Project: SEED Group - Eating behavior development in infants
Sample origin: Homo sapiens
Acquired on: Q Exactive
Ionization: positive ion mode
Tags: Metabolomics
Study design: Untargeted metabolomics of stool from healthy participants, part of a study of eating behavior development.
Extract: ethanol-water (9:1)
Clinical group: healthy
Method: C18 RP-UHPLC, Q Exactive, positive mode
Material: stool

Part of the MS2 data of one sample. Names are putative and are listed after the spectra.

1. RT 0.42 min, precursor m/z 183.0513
+++, > 25 %: [183.051 [C6H7N4O3+ (precursor)]]
++, 5–25 %: [155.056 [C5H7N4O2+ (CO lost)]; 136.076; 126.030 [C4H4N3O2+ (C2H3NO lost)]]
+, ≤ 5 %: [177.061; 167.044; 166.048; 165.054; 159.050; 147.044; 123.044; 119.049; 113.964; 98.035 [C3H4N3O+ (C3H3NO2 lost)]]
2. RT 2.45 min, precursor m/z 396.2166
+++, > 25 %: [396.218 [C24H30NO4+ (precursor)]; 193.065 [C14H9O+]]
++, 5–25 %: [307.132 [C20H19O3+ (C4H11NO lost)]; 263.106 [C18H15O2+ (C6H15NO2 lost)]; 219.081 [C16H11O+ (C8H19NO3 lost)]; 205.091; 194.068; 149.039; 147.023; 123.023; 121.008]
+, ≤ 5 %: [137.039; 131.028; 87.044 [C4H7O2+]]
3. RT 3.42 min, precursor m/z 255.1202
+++, > 25 %: [255.120 [C11H20NaO5+ (precursor)]]
++, 5–25 %: [250.939; 232.928; 195.099 [C9H16NaO3+ (C2H4O2 lost)]; 183.078; 173.117 [C9H17O3+ (C2H3NaO2 lost)]; 113.096 [C7H13O+ (C4H7NaO4 lost)]; 95.086 [C7H11+ (C4H9NaO5 lost)]; 84.960]
+, ≤ 5 %: [204.934; 176.938; 158.928; 83.010 [C2H4NaO2+ (C9H16O3 lost)]; 69.070 [C5H9+ (C6H11NaO5 lost)]]
4. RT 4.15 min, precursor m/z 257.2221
+++, > 25 %: [257.222 [C14H29N2O2+ (precursor)]; 131.118 [C6H15N2O+ (C8H14O lost)]; 114.091 [C6H12NO+ (C8H17NO lost)]]
++, 5–25 %: [234.951; 215.212 [C12H27N2O+ (C2H2O lost)]; 198.185 [C12H24NO+ (C2H5NO lost)]; 113.107 [C6H13N2+ (C8H16O2 lost)]; 72.081 [C4H10N+ (C10H19NO2 lost)]; 57.070 [C4H9+]]
5. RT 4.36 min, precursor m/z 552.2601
+++, > 25 %: [454.293 [C26H41NNaO4+ (H2O4S lost)]; 199.133 [C11H19O3+]; 89.060 [C4H9O2+]]
++, 5–25 %: [455.298; 200.136; 177.112 [C8H17O4+]; 133.086; 109.101 [C8H13+]; 87.044 [C4H7O2+]; 73.029 [C3H5O2+]; 67.055 [C5H7+]]
+, ≤ 5 %: [81.070 [C6H9+]; 80.055; 73.065 [C4H9O+]]
6. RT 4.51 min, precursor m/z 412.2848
+++, > 25 %: [412.284 [C26H38NO3+ (precursor)]; 337.252 [C24H33O+ (C2H5NO2 lost)]; 319.242 [C24H31+ (C2H7NO3 lost)]; 227.143 [C16H19O+ (C10H19NO2 lost)]; 213.164 [C16H21+ (C10H17NO3 lost)]; 209.132 [C16H17+]; 158.081 [C7H12NO3+]; 95.086 [C7H11+]; 76.040 [C2H6NO2+]]
++, 5–25 %: [227.179 [C17H23+ (C9H15NO3 lost)]; 199.148 [C15H19+]; 159.117 [C12H15+]; 107.086 [C8H11+]; 81.070 [C6H9+]]
7. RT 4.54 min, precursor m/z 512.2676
+++, > 25 %: [213.148 [C12H21O3+]; 133.086; 89.060; 81.070 [C6H9+]; 76.040 [C2H6NO2+]]
++, 5–25 %: [321.256; 177.112; 147.117 [C11H15+]; 145.101 [C11H13+]; 133.101; 95.086 [C7H11+]; 91.054 [C7H7+]; 85.065 [C5H9O+]; 73.029 [C3H5O2+]]
8. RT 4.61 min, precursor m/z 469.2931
+++, > 25 %: [469.294 [C27H42NaO5+ (precursor)]; 429.261 [C24H38NaO5+ (C3H4 lost)]]
++, 5–25 %: [454.732; 454.232; 445.226; 199.133 [C11H19O3+]; 133.086; 109.101 [C8H13+]; 89.060; 81.070 [C6H9+]]
+, ≤ 5 %: [447.268; 409.218; 107.086 [C8H11+]; 67.055 [C5H7+]]
9. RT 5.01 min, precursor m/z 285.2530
+++, > 25 %: [285.253 [C16H33N2O2+ (precursor)]; 131.118 [C6H15N2O+ (C10H18O lost)]; 114.091 [C6H12NO+ (C10H21NO lost)]]
++, 5–25 %: [243.243 [C14H31N2O+ (C2H2O lost)]; 226.217 [C14H28NO+ (C2H5NO lost)]; 113.107 [C6H13N2+ (C10H20O2 lost)]; 72.081 [C4H10N+]]
+, ≤ 5 %: [244.936]
10. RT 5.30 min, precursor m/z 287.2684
+++, > 25 %: [226.217 [C14H28NO+ (C2H7NO lost)]]
++, 5–25 %: [287.269 [C16H35N2O2+ (precursor)]; 270.242 [C16H32NO2+ (NH3 lost)]; 227.220]
11. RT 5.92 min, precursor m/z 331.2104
+++, > 25 %: [199.169 [C12H23O2+ (C5H8O4 lost)]; 95.086 [C7H11+]; 81.070 [C6H9+]; 69.034 [C4H5O+]]
++, 5–25 %: [195.174 [C13H23O+ (C4H8O5 lost)]; 151.148 [C11H19+ (C6H12O6 lost)]; 151.112 [C10H15O+ (C7H16O5 lost)]; 149.060 [C9H9O2+ (C8H22O4 lost)]; 133.101; 109.101 [C8H13+]; 107.086 [C8H11+]; 105.070 [C8H9+]; 93.070 [C7H9+]; 67.055 [C5H7+]]
12. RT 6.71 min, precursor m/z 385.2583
+++, > 25 %: [385.256 [C21H37O6+ (precursor)]; 205.195 [C15H25+ (C6H12O6 lost)]; 163.148 [C12H19+]; 149.133 [C11H17+]; 135.117 [C10H15+]; 123.117 [C9H15+]; 121.101 [C9H13+]; 109.101 [C8H13+]; 107.086 [C8H11+]; 95.085 [C7H11+]; 93.070 [C7H9+]; 81.070 [C6H9+]; 79.054 [C6H7+]; 67.055 [C5H7+]]
13. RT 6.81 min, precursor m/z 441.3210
+++, > 25 %: [165.091 [C10H13O2+]; 133.086; 121.065 [C8H9O+]; 89.060; 71.086 [C5H11+]]
++, 5–25 %: [315.180 [C16H27O6+ (C9H18 lost)]; 291.231 [C19H31O2+ (C6H14O4 lost)]; 247.205 [C17H27O+ (C8H18O5 lost)]; 209.117 [C12H17O3+]; 177.112; 147.080 [C10H11O+]; 93.070 [C7H9+]; 85.101 [C6H13+]; 57.070 [C4H9+]]
14. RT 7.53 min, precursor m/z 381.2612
+++, > 25 %: [381.262 [C20H38NaO5+ (precursor)]; 321.239 [C18H34NaO3+ (C2H4O2 lost)]]
++, 5–25 %: [95.086 [C7H11+]]
+, ≤ 5 %: [321.203 [C17H30NaO4+ (C3H8O lost)]; 265.177 [C14H26NaO3+ (C6H12O2 lost)]; 123.117 [C9H15+]; 121.101 [C9H13+]; 109.101 [C8H13+]; 100.075; 83.086 [C6H11+]; 81.070 [C6H9+]; 69.070 [C5H9+]; 67.055 [C5H7+]; 57.070 [C4H9+]]
15. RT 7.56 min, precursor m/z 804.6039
+++, > 25 %: [133.086; 89.060 [C4H9O2+]]
++, 5–25 %: [177.112 [C8H17O4+]; 117.091 [C6H13O2+]; 97.101 [C7H13+]; 87.044 [C4H7O2+]; 85.101 [C6H13+]; 83.086 [C6H11+]; 73.065 [C4H9O+]; 73.029 [C3H5O2+]; 71.086 [C5H11+]; 59.050 [C3H7O+]; 57.070 [C4H9+]]
+, ≤ 5 %: [69.070 [C5H9+]]
16. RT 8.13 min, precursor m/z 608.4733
+++, > 25 %: [310.281; 309.278 [C20H37O2+]]
++, 5–25 %: [133.086; 89.060]
17. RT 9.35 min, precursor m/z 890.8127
+++, > 25 %: [311.294 [C20H39O2+]; 265.253 [C18H33O+]; 263.237 [C18H31O+]; 247.242 [C18H31+]; 83.086 [C6H11+]; 81.070 [C6H9+]; 69.070 [C5H9+]; 59.050 [C3H7O+]]
++, 5–25 %: [149.133 [C11H17+]; 135.117 [C10H15+]; 121.101 [C9H13+]; 111.117 [C8H15+]; 97.101 [C7H13+]; 55.055 [C4H7+]]

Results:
1 (183.0513): Ion C6H7N4O3+, likely [M+H]+ of C6H6N4O3; structure open.
Ranked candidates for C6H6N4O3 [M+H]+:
1-methyluric acid, Cn1c(=O)[nH]c2[nH]c(=O)[nH]c2c1=O: 0.26
CN1C(=O)NC(=N)C(=NC=O)C1=O: 0.04
none of these: 0.70
2 (396.2166): Formula only (level 4): C24H29NO4, [M+H]+.
3 (255.1202): Ion C11H20NaO5+, likely [M+Na]+ of C11H20O5; structure open.
4 (257.2221): Ion C14H29N2O2+, likely [M+H]+ of C14H28N2O2; structure open.
Ranked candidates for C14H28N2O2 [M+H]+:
CCCCCCCC(=O)NCCCCNC(C)=O (in silico): 0.22
none of these: 0.78
5 (552.2601): Ion C26H43NNaO8S+, likely [M+Na]+ of C26H43NO8S; structure open. Likely class: Steroids and steroid derivatives.
6 (412.2848): Ion formula C26H38NO3+; adduct and structure open.
7 (512.2676): Ion formula C26H42NO7S+; adduct and structure open. Likely class: Steroids and steroid derivatives.
Ranked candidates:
CC(CCC(=O)NCC(=O)O)C1CCC2C3CC=C4CC(OS(=O)(=O)O)CCC4(C)C3CCC12C as [M+H]+: 0.12
CC(CCC(=O)NCC(=O)O)C1CCC2C3C(O)CC4CC(OS(=O)(=O)O)CCC4(C)C3CCC12C as [M+H-H2O]+: 0.04
none of these: 0.84
8 (469.2931): Ion formula C27H42NaO5+; adduct and structure open. This ion alone may not settle the call.
9 (285.2530): Ion C16H33N2O2+, likely [M+H]+ of C16H32N2O2; structure open.
Ranked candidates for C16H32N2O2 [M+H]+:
CCCCCCCCCC(=O)NCCCCNC(C)=O (in silico): 0.21
none of these: 0.79
10 (287.2684): Ion C16H35N2O2+, likely [M+H]+ of C16H34N2O2; structure open.
Ranked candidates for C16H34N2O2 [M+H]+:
N-[2-(2-hydroxyethylamino)ethyl]dodecanamide, CCCCCCCCCCCC(=O)NCCNCCO: 0.47
N-(2-aminoethyl)-N-(2-hydroxyethyl)dodecanamide, CCCCCCCCCCCC(=O)N(CCN)CCO: 0.05
none of these: 0.48
11 (331.2104): Ion C17H31O6+, likely [M+H]+ of C17H30O6; structure open.
12 (385.2583): Ion C21H37O6+, likely [M+H]+ of C21H36O6; structure open.
13 (441.3210): Ion formula C25H45O6+; adduct and structure open.
14 (381.2612): Ion C20H38NaO5+, likely [M+Na]+ of C20H38O5; structure open. Likely class: Fatty Acyls.
15 (804.6039): Ion C40H86NO14+, likely [M+NH4]+ of C40H82O14; structure open. Likely class: Organooxygen compounds.
Ranked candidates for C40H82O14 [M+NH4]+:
CCCCCCCCCCCCCCOCCOCCOCCOCCOCCOCCOCCOCCOCCOCCOCCOCCOCCO: 0.51
none of these: 0.49
16 (608.4733): Ion C32H66NO9+, likely [M+NH4]+ of C32H62O9; structure open. Likely class: Fatty Acyls.
Ranked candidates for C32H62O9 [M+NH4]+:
CCCCCCCCC=CCCCCCCCC(=O)OCCOCCOCCOCCOCCOCCOCCO (in silico): 0.17
none of these: 0.83
17 (890.8127): Best ion formula, uncertain: C56H108NO6+.
